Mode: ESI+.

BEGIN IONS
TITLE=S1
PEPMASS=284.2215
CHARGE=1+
86.0966 100 C5H12N+ loss of C11H18O3
132.1023 27 C6H14NO2+ loss of C10H16O
69.0700 19 C5H9+
170.0609 10
83.0854 7 C6H11+
135.1172 6 C10H15+ loss of C6H15NO3
87.1000 6
97.0648 6 C6H9O+ loss of C10H21NO2
107.0866 5 C8H11+ loss of C8H19NO3
79.0544 3
81.0696 3
259.0867 2
257.1100 2
284.2231 2 C16H30NO3+ (precursor)
93.0705 2
259.1272 2
109.1017 2
END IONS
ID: Likely formula C16H29NO3 ([M+H]+, ion C16H30NO3+). Class: Carboxylic acids and derivatives. Retention time: 18.2 min.

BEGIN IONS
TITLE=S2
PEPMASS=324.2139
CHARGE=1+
324.2156 100 C16H31NNaO4+ (precursor)
211.1311 77 C10H20NaO3+ loss of C6H11NO
316.1802 27
69.0699 23 C5H9+
86.0966 20 C5H12N+
206.0704 14
248.0808 13
230.0711 13
224.0812 10
212.1347 9
319.1550 8
317.1844 8
212.0600 8
188.0602 7
298.1697 7
132.1026 7 C6H14NO2+ loss of C10H17NaO2
83.0859 6 C6H11+
170.0496 5
END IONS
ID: Likely formula C16H31NO4 ([M+Na]+, ion C16H31NNaO4+). Class: Carboxylic acids and derivatives. Retention time: 18.3 min.

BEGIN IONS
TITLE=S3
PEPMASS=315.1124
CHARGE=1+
287.1184 100 C19H15N2O+ loss of CO
170.0605 98 C11H8NO+ loss of C9H7NO
259.1234 96 C18H15N2+ loss of C2O2
198.0555 70 C12H8NO2+ loss of C8H7N
285.1033 66 C19H13N2O+ loss of CH2O
269.1078 47 C19H13N2+ loss of CH2O2
144.0451 42 C9H6NO+ loss of C11H9NO
130.0653 30 C9H8N+ loss of C11H7NO2
297.1030 29 C20H13N2O+ loss of H2O
288.1215 26
313.0973 23
260.1276 19
270.0916 18 C19H12NO+ loss of CH3NO
286.1065 17
272.0963 17
118.0654 14 C8H8N+ loss of C12H7NO2
199.0583 14
315.1131 14 C20H15N2O2+ (precursor)
END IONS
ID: Likely formula C20H14N2O2 ([M+H]+, ion C20H15N2O2+). Retention time: 18.7 min.

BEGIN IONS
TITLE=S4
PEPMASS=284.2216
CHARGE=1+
86.0966 100 C5H12N+ loss of C11H18O3
69.0699 28 C5H9+
170.0606 25
132.1026 22 C6H14NO2+ loss of C10H16O
83.0861 9 C6H11+
87.1000 9
219.0912 7
97.0647 7 C6H9O+ loss of C10H21NO2
93.0702 7 C7H9+ loss of C9H21NO3
135.1171 7 C10H15+ loss of C6H15NO3
144.0448 7
107.0861 6 C8H11+ loss of C8H19NO3
259.1227 5
71.0853 5 C5H11+
142.0656 4
238.2186 4
188.0599 4
269.1059 4
END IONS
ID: Composition C16H30NO3+; not identified further. Class: Carboxylic acids and derivatives. Retention time: 18.2 min.

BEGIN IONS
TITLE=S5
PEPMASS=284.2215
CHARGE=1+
86.0965 100 C5H12N+ loss of C11H18O3
132.1024 26 C6H14NO2+ loss of C10H16O
69.0700 22 C5H9+
170.0608 8
83.0852 7 C6H11+
107.0858 7 C8H11+ loss of C8H19NO3
135.1175 7 C10H15+ loss of C6H15NO3
97.0649 6 C6H9O+ loss of C10H21NO2
87.1000 5
93.0703 5 C7H9+ loss of C9H21NO3
79.0537 4
238.2166 4
144.0454 3
133.1049 3
95.0855 3
67.0534 2
130.0662 2
END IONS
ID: Composition C16H30NO3+; not identified further. Class: Carboxylic acids and derivatives. Retention time: 18.3 min.

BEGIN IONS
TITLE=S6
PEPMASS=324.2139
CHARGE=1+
324.2154 100 C16H31NNaO4+ (precursor)
211.1311 79 C10H20NaO3+ loss of C6H11NO
316.1802 30
69.0701 18 C5H9+
206.0709 16
86.0967 15 C5H12N+
224.0810 12
248.0812 11
230.0705 11
317.1833 11
188.0599 10
319.1549 9
212.0598 8
212.1347 8
298.1694 6
132.1024 6 C6H14NO2+ loss of C10H17NaO2
170.0499 5
231.0747 5
END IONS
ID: Likely formula C16H31NO4 ([M+Na]+, ion C16H31NNaO4+). Class: Carboxylic acids and derivatives. Retention time: 18.2 min.

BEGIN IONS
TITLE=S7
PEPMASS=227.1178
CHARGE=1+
227.1183 100 C14H15N2O+ (precursor)
130.0657 21 C9H8N+ loss of C5H7NO
157.0760 13 C10H9N2+ loss of C4H6O
71.0491 8 C4H7O+ loss of C10H8N2
198.0788 5 C12H10N2O+•
142.0648 3 C10H8N+ loss of C4H7NO
184.1124 3 C13H14N+ loss of HNCO
200.1086 3
182.0972 3 C13H12N+ loss of CH3NO
82.0657 2 C5H8N+ loss of C9H7NO
131.0696 2
172.1116 2 C12H14N+ loss of C2HNO
84.9599 2
119.9506 2
118.9425 2
81.0704 2 C6H9+ loss of C8H6N2O
199.1230 1 C13H15N2+ loss of CO
95.0863 1 C7H11+ loss of C7H4N2O
END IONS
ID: Composition C14H15N2O+; not identified further. Class: Indoles and derivatives. Retention time: 18.7 min.

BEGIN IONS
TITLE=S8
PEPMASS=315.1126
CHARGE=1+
287.1186 100 C19H15N2O+ loss of CO
259.1237 79 C18H15N2+ loss of C2O2
285.1033 72 C19H13N2O+ loss of CH2O
198.0549 68 C12H8NO2+ loss of C8H7N
269.1074 48 C19H13N2+ loss of CH2O2
144.0450 28 C9H6NO+ loss of C11H9NO
130.0656 25 C9H8N+ loss of C11H7NO2
297.1032 24 C20H13N2O+ loss of H2O
286.1063 20
272.0950 20 C18H12N2O+•
170.0613 18 C11H8NO+ loss of C9H7NO
288.1213 17
313.0986 17
106.0860 17
154.0659 16 C11H8N+ loss of C9H7NO2
257.1082 16 C18H13N2+ loss of C2H2O2
260.1283 15
315.1142 15 C20H15N2O2+ (precursor)
END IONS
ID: Likely formula C20H14N2O2 ([M+H]+, ion C20H15N2O2+). Retention time: 18.6 min.

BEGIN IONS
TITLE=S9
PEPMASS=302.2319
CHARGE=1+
86.0965 100 C5H12N+
132.1023 41 C6H14NO2+ loss of C10H18O2
69.0699 14 C5H9+
135.1172 8 C10H15+ loss of C6H17NO4
87.1000 6
83.0857 4 C6H11+
97.0650 4 C6H9O+
107.0858 4 C8H11+ loss of C8H21NO4
93.0701 4
133.1056 3
153.1281 2
130.0867 2
111.1172 2
95.0858 2
END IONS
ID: Likely formula C16H31NO4 ([M+H]+, ion C16H32NO4+). Class: Carboxylic acids and derivatives. Retention time: 18.2 min.

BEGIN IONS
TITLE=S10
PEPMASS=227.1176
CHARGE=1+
227.1186 100 C14H15N2O+ (precursor)
130.0656 22 C9H8N+ loss of C5H7NO
157.0769 9 C10H9N2+ loss of C4H6O
182.0966 5 C13H12N+ loss of CH3NO
84.9601 5
198.0792 4 C12H10N2O+•
172.1133 3 C12H14N+ loss of C2HNO
145.9298 3
71.0487 3 C4H7O+ loss of C10H8N2
114.9731 3
131.0686 3
156.0684 2 C10H8N2+•
184.1116 2 C13H14N+ loss of HNCO
142.0654 2 C10H8N+ loss of C4H7NO
163.9422 2
118.9422 2
199.0827 2
135.9446 2
END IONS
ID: Composition C14H15N2O+; not identified further. Retention time: 18.8 min.

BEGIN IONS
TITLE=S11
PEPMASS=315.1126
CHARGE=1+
259.1241 100 C18H15N2+ loss of C2O2
287.1185 99 C19H15N2O+ loss of CO
285.1032 82 C19H13N2O+ loss of CH2O
198.0556 74 C12H8NO2+ loss of C8H7N
269.1082 44 C19H13N2+ loss of CH2O2
297.1029 37 C20H13N2O+ loss of H2O
144.0447 34 C9H6NO+ loss of C11H9NO
130.0656 33 C9H8N+ loss of C11H7NO2
288.1224 25
272.0955 25 C18H12N2O+•
286.1067 20
315.1129 19 C20H15N2O2+ (precursor)
260.1270 18
313.0978 18
270.1128 17
154.0659 16 C11H8N+ loss of C9H7NO2
170.0613 16 C11H8NO+ loss of C9H7NO
270.0923 15 C19H12NO+ loss of CH3NO
END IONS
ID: Likely formula C20H14N2O2 ([M+H]+, ion C20H15N2O2+). Retention time: 18.6 min.

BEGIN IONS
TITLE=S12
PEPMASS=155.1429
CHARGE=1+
81.0700 100 C6H9+ loss of C4H10O
95.0859 77 C7H11+ loss of C3H8O
130.0646 43
153.1395 39
67.0538 34 C5H7+ loss of C5H12O
79.0536 20 C6H7+ loss of C4H12O
56.9650 20
57.0701 20 C4H9+ loss of C6H10O
88.9902 19
97.9917 19
69.0701 19 C5H9+ loss of C5H10O
137.0280 17
65.0387 16 C5H5+ loss of C5H14O
127.0853 16
72.9369 13
84.9604 13
90.9484 12
100.0261 12
END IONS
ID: Composition C10H19O+; not identified further. Retention time: 18.7 min.
Possible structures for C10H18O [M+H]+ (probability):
Eucalyptol, CC12CCC(CC1)C(C)(C)O2: 0.10
Fenchol, CC12CCC(C1)C(C)(C)C2O: 0.09
menthone, CC1CCC(C(C)C)C(=O)C1: 0.08
not listed: 0.73

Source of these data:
Organism: Pseudomonas putida
MS platform: maXis
Study design: Paired omics dataset of Pseudomonas, Streptomyces and Nocardia strains grown in different media, with medium controls and blanks. Metabolites were profiled by LC-MS for molecular networking.
Preparation in this study: Cultures grown in DMBgly, KsB, MM9 or R4 media; extracts analysed by LC-MS/MS on a maXis qTOF.
Medium: DMBgly
Strain: BW11M1
Project: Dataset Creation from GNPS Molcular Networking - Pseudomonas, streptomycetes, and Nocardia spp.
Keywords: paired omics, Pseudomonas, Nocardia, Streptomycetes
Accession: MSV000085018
